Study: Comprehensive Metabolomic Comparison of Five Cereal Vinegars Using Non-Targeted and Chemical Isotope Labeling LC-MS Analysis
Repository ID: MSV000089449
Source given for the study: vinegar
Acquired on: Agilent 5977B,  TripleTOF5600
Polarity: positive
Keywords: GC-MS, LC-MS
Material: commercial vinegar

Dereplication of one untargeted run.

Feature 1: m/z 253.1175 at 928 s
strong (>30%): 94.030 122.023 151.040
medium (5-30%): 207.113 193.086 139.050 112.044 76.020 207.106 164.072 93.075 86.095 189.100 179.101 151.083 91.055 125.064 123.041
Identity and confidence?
Composition C12H17N2O4+; not identified further.
Annotated peaks: 86.095 C5H12N+ | 91.055 C7H7+ | 94.030 C5H4NO+ | 122.023 C6H4NO2+ | 123.041 C2H7N2O4+ | 139.050 C6H7N2O2+ | 151.040 C8H7O3+ | 193.086 C11H13O3+ (CH4N2O lost) | 207.113 C11H15N2O2+ (CH2O2 lost)

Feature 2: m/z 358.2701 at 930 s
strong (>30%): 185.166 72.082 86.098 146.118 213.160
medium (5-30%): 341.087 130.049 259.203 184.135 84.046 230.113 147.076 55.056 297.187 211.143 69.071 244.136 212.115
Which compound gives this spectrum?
C18H36N3O4+; most likely C18H35N3O4 as [M+H]+. No structure assigned. Class: Polypeptides.
Annotated peaks: 69.071 C5H9+ | 72.082 C4H10N+ | 84.046 C4H6NO+ | 86.098 C5H12N+ | 130.049 C5H8NO3+ | 146.118 C7H16NO2+ | 147.076 C5H11N2O3+ | 185.166 C10H21N2O+ | 211.143 C11H19N2O2+ | 213.160 C11H21N2O2+ | 230.113 C9H16N3O4+ | 259.203 C13H27N2O3+ (C5H9NO lost)

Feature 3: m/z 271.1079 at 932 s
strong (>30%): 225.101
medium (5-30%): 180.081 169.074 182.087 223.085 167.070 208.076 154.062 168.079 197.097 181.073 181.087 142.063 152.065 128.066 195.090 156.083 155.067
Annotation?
C15H15N2O3+ fits the precursor and fragments; [M+H]+ of C15H14N2O3. Structure not assigned.
Annotated peaks: 167.070 C9H11O3+ | 180.081 C13H10N+ (C2H5NO3 lost) | 197.097 C14H13O+ (CH2N2O2 lost) | 208.076 C14H10NO+ (CH5NO2 lost) | 223.085 C14H11N2O+ (CH4O2 lost) | 225.101 C14H13N2O+ (CH2O2 lost)
